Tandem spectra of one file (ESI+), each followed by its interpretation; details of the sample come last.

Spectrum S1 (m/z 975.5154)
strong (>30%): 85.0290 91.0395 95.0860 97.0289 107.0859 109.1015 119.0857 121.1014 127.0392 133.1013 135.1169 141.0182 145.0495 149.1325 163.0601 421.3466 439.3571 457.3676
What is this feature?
Ion C48H79O20+, likely [M+H]+ of C48H78O20; structure open. Estimated probability 0.92. tR 9.3 min.
Assigned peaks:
  85.0290 C4H5O2+
  91.0395 C3H7O3+
  95.0860 C7H11+
  97.0289 C5H5O2+
  107.0859 C8H11+
  109.1015 C8H13+
  119.0857 C9H11+
  121.1014 C9H13+
  127.0392 C6H7O3+
  133.1013 C10H13+
  135.1169 C10H15+
  141.0182 C6H5O4+
  145.0495 C6H9O4+
  149.1325 C11H17+
  163.0601 C6H11O5+
  421.3466 C30H45O+
  439.3571 C30H47O2+
  457.3676 C30H49O3+

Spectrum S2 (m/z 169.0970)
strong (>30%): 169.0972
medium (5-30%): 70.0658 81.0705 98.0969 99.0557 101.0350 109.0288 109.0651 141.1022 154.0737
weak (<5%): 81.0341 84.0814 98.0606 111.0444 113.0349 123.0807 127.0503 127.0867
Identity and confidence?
Tentative composition C8H13N2O2+. Estimated probability 0.84. tR 9.4 min.
Assigned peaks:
  70.0658 C4H8N+ (loss of C4H5NO2)
  81.0341 C5H5O+ (loss of C3H8N2O)
  81.0705 C6H9+ (loss of C2H4N2O2)
  84.0814 C5H10N+ (loss of C3H3NO2)
  98.0606 C5H8NO+ (loss of C3H5NO)
  98.0969 C6H12N+ (loss of C2HNO2)
  99.0557 C4H7N2O+ (loss of C4H6O)
  101.0350 C3H5N2O2+ (loss of C5H8)
  109.0288 C6H5O2+ (loss of C2H8N2)
  109.0651 C7H9O+ (loss of CH4N2O)
  111.0444 C6H7O2+ (loss of C2H6N2)
  113.0349 C4H5N2O2+ (loss of C4H8)
  127.0503 C5H7N2O2+ (loss of C3H6)
  127.0867 C6H11N2O+ (loss of C2H2O)
  141.1022 C7H13N2O+ (loss of CO)
  154.0737 C7H10N2O2+•
  169.0972 C8H13N2O2+ precursor

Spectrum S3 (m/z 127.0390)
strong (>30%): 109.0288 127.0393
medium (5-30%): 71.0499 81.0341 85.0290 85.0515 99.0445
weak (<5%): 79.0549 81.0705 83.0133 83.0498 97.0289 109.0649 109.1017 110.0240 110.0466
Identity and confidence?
The ion is C6H7O3+. Estimated probability 1.00. tR 9.5 min.
Assigned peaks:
  71.0499 C4H7O+ (loss of C2O2)
  81.0341 C5H5O+ (loss of CH2O2)
  85.0290 C4H5O2+ (loss of C2H2O)
  97.0289 C5H5O2+ (loss of CH2O)
  99.0445 C5H7O2+ (loss of CO)
  109.0288 C6H5O2+ (loss of H2O)
  127.0393 C6H7O3+ precursor

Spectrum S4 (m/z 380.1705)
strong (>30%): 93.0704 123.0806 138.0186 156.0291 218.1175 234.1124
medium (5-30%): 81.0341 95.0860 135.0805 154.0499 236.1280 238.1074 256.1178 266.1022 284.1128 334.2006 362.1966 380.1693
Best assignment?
Ion C19H26NO7+, likely [M+H]+ of C19H25NO7; structure open. Estimated probability 0.94. tR 9.8 min.
Assigned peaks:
  81.0341 C5H5O+
  93.0704 C7H9+
  95.0860 C7H11+
  123.0806 C8H11O+
  135.0805 C9H11O+
  138.0186 C6H4NO3+
  154.0499 C7H8NO3+
  156.0291 C6H6NO4+
  218.1175 C13H16NO2+
  234.1124 C13H16NO3+
  236.1280 C13H18NO3+
  238.1074 C12H16NO4+
  256.1178 C12H18NO5+
  266.1022 C13H16NO5+
  284.1128 C13H18NO6+ (loss of C6H8O)
  380.1693 C19H26NO7+ precursor

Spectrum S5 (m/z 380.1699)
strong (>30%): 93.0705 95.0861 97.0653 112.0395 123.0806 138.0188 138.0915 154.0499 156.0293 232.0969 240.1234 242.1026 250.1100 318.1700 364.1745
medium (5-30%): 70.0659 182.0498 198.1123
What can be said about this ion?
The ion is C19H26NO7+. Estimated probability 0.99. tR 9.9 min.
Assigned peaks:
  70.0659 C4H8N+
  93.0705 C7H9+
  95.0861 C7H11+
  97.0653 C6H9O+
  112.0395 C5H6NO2+
  123.0806 C8H11O+
  138.0188 C6H4NO3+
  138.0915 C8H12NO+
  154.0499 C7H8NO3+
  156.0293 C6H6NO4+
  198.1123 C10H16NO3+
  232.0969 C13H14NO3+
  240.1234 C12H18NO4+
  242.1026 C11H16NO5+
  318.1700 C18H24NO4+ (loss of CH2O3)

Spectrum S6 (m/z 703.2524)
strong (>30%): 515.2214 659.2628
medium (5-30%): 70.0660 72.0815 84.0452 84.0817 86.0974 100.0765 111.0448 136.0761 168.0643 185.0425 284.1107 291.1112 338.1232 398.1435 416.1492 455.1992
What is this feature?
Best formula C32H36F2N6O10 as [M+H]+; not identified further. tR 10.0 min.
Assigned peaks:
  70.0660 C4H8N+
  72.0815 C4H10N+
  84.0452 C4H6NO+
  84.0817 C5H10N+
  86.0974 C5H12N+
  100.0765 C5H10NO+
  398.1435 C20H18F2N5O2+
  659.2628 C31H37F2N6O8+ (loss of CO2)

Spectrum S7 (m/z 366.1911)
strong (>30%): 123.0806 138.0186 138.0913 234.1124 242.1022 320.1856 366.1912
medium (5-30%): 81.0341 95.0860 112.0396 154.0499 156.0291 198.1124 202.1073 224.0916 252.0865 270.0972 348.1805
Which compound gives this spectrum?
Ion C19H28NO6+, likely [M+H]+ of C19H27NO6; structure open. Estimated probability 0.98. tR 10.1 min.
Possible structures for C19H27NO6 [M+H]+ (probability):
  0.45 Harzianic acid, CCCC=CC=CC(O)=C1C(=O)C(CC(O)(C(=O)O)C(C)C)N(C)C1=O
  0.55 something else
Assigned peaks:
  81.0341 C5H5O+
  95.0860 C7H11+
  112.0396 C5H6NO2+
  123.0806 C8H11O+
  138.0186 C6H4NO3+
  138.0913 C8H12NO+
  154.0499 C7H8NO3+
  156.0291 C6H6NO4+
  198.1124 C10H16NO3+
  202.1073 C9H16NO4+
  224.0916 C11H14NO4+
  234.1124 C13H16NO3+
  242.1022 C11H16NO5+
  252.0865 C12H14NO5+
  270.0972 C12H16NO6+ (loss of C7H12)
  320.1856 C18H26NO4+ (loss of CH2O2)
  348.1805 C19H26NO5+ (loss of H2O)
  366.1912 C19H28NO6+ precursor

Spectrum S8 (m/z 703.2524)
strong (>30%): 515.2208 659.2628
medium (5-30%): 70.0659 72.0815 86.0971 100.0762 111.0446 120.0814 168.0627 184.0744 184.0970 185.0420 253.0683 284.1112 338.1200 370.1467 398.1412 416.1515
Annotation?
Best formula C32H36F2N6O10 as [M+H]+; not identified further. tR 10.1 min.
Assigned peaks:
  70.0659 C4H8N+
  72.0815 C4H10N+
  86.0971 C5H12N+
  100.0762 C5H10NO+
  184.0970 C9H14NO3+
  659.2628 C31H37F2N6O8+ (loss of CO2)

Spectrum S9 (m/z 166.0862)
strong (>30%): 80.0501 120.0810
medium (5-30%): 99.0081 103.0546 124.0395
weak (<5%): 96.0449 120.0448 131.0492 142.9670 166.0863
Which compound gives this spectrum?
The ion is C9H12NO2+. Class: Carboxylic acids and derivatives. Estimated probability 1.00. tR 10.1 min.
Assigned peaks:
  80.0501 C5H6N+ (loss of C4H6O2)
  103.0546 C8H7+ (loss of CH5NO2)
  120.0448 C7H6NO+ (loss of C2H6O)
  120.0810 C8H10N+ (loss of CH2O2)
  124.0395 C6H6NO2+ (loss of C3H6)
  166.0863 C9H12NO2+ precursor

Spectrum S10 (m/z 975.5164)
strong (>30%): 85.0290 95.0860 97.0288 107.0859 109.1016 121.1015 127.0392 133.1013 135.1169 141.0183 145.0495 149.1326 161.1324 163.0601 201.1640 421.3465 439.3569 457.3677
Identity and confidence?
Ion C48H79O20+, likely [M+H]+ of C48H78O20; structure open. Estimated probability 0.92. tR 10.2 min.
Assigned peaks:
  85.0290 C4H5O2+
  95.0860 C7H11+
  97.0288 C5H5O2+
  107.0859 C8H11+
  109.1016 C8H13+
  121.1015 C9H13+
  127.0392 C6H7O3+
  133.1013 C10H13+
  135.1169 C10H15+
  141.0183 C6H5O4+
  145.0495 C6H9O4+
  149.1326 C11H17+
  161.1324 C12H17+
  163.0601 C6H11O5+
  201.1640 C15H21+
  421.3465 C30H45O+
  439.3569 C30H47O2+
  457.3677 C30H49O3+

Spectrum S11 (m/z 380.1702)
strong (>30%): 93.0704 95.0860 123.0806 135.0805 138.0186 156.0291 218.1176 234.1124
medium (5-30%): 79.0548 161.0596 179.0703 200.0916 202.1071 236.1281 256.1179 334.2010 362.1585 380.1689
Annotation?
Ion C19H26NO7+, likely [M+H]+ of C19H25NO7; structure open. Estimated probability 0.77. tR 10.4 min.
Assigned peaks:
  79.0548 C6H7+
  93.0704 C7H9+
  95.0860 C7H11+
  123.0806 C8H11O+
  135.0805 C9H11O+
  138.0186 C6H4NO3+
  156.0291 C6H6NO4+
  161.0596 C10H9O2+
  179.0703 C10H11O3+
  200.0916 C9H14NO4+
  202.1071 C9H16NO4+
  218.1176 C13H16NO2+
  234.1124 C13H16NO3+
  236.1281 C13H18NO3+
  256.1179 C12H18NO5+
  380.1689 C19H26NO7+ precursor

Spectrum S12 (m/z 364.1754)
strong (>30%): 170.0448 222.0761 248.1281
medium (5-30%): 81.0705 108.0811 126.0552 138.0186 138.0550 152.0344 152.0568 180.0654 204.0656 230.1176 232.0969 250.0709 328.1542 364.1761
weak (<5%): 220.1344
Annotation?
Ion C19H26NO6+, likely [M+H]+ of C19H25NO6; structure open. Estimated probability 0.95. tR 10.4 min.
Assigned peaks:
  81.0705 C6H9+
  108.0811 C7H10N+
  126.0552 C6H8NO2+
  138.0186 C6H4NO3+
  138.0550 C7H8NO2+
  152.0344 C7H6NO3+
  170.0448 C7H8NO4+
  180.0654 C9H10NO3+
  204.0656 C11H10NO3+
  220.1344 C13H18NO2+
  222.0761 C11H12NO4+
  230.1176 C14H16NO2+
  232.0969 C13H14NO3+
  248.1281 C14H18NO3+
  250.0709 C12H12NO5+
  328.1542 C19H22NO4+ (loss of 2 H2O)
  364.1761 C19H26NO6+ precursor

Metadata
Acquired on: Q Exactive
Extract: PBS
Run type: medium control
Medium: SY
Project: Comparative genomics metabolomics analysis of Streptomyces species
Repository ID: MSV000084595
